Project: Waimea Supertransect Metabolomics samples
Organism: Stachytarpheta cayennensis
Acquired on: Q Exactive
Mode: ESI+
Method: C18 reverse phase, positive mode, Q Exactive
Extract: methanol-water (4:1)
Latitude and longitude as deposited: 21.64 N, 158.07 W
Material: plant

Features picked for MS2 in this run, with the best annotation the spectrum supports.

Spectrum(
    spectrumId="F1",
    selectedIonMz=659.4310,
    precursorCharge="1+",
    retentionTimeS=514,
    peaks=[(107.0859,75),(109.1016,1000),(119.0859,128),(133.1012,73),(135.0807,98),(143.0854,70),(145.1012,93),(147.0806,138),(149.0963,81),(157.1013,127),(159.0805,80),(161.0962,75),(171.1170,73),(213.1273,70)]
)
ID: [M+H]+ of Fucoxanthin (C42H58O6); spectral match. CC(=O)OC1CC(C)(C)C(=C=CC(C)=CC=CC(C)=CC=CC=C(C)C=CC=C(C)C(=O)CC23OC2(C)CC(O)CC3(C)C)C(C)(O)C1. Class: Prenol lipids.
Annotated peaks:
213.1273: C15H17O+
171.1170: C13H15+
161.0962: C11H13O+
159.0805: C11H11O+
157.1013: C12H13+
149.0963: C10H13O+
147.0806: C10H11O+
145.1012: C11H13+
143.0854: C11H11+
135.0807: C9H11O+
133.1012: C10H13+
119.0859: C9H11+
109.1016: C8H13+
107.0859: C8H11+

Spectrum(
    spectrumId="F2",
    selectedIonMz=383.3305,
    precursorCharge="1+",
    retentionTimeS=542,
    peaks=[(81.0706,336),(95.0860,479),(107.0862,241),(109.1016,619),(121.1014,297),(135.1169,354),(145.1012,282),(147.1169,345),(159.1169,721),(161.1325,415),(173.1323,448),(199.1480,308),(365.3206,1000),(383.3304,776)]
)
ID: Ion formula C27H43O+; adduct and structure open. Class: Steroids and steroid derivatives.
Annotated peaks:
383.3304: C27H43O+ (precursor)
365.3206: C27H41+ (H2O lost)
199.1480: C15H19+
173.1323: C13H17+
161.1325: C12H17+
159.1169: C12H15+
147.1169: C11H15+
145.1012: C11H13+
135.1169: C10H15+
121.1014: C9H13+
109.1016: C8H13+
107.0862: C8H11+
95.0860: C7H11+
81.0706: C6H9+

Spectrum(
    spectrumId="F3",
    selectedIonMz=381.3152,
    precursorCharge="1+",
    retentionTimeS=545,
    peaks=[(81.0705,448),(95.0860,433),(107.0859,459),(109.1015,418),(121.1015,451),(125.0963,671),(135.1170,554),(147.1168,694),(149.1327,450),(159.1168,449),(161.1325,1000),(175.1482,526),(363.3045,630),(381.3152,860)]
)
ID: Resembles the [M+H-H2O]+ spectrum of 24-oxocholesterol (LMST01010133) (CC(C)C(=O)CCC(C)C1CCC2C3CC=C4CC(O)CCC4(C)C3CCC12C, m/z 383.3308); the precursor differs by -H2. (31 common, 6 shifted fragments) That gives C27H41O+. The scaffold is a hypothesis.
Annotated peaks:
381.3152: C27H41O+ (precursor)
363.3045: C27H39+ (H2O lost)
175.1482: C13H19+
161.1325: C12H17+
159.1168: C12H15+
149.1327: C11H17+
147.1168: C11H15+
135.1170: C10H15+
125.0963: C8H13O+
121.1015: C9H13+
109.1015: C8H13+
107.0859: C8H11+
95.0860: C7H11+
81.0705: C6H9+

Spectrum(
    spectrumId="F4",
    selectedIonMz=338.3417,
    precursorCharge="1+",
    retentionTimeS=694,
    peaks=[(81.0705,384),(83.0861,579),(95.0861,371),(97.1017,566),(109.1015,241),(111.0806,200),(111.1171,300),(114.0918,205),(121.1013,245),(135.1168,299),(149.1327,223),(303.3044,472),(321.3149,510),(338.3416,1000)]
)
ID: C22H44NO+; most likely C22H43NO as [M+H]+. No structure assigned. Class: Fatty Acyls.
Annotated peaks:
338.3416: C22H44NO+ (precursor)
321.3149: C22H41O+ (NH3 lost)
303.3044: C22H39+ (H2O + NH3 lost)
149.1327: C11H17+
135.1168: C10H15+
121.1013: C9H13+
114.0918: C6H12NO+
111.1171: C8H15+
111.0806: C7H11O+
109.1015: C8H13+
97.1017: C7H13+
95.0861: C7H11+
83.0861: C6H11+
81.0705: C6H9+
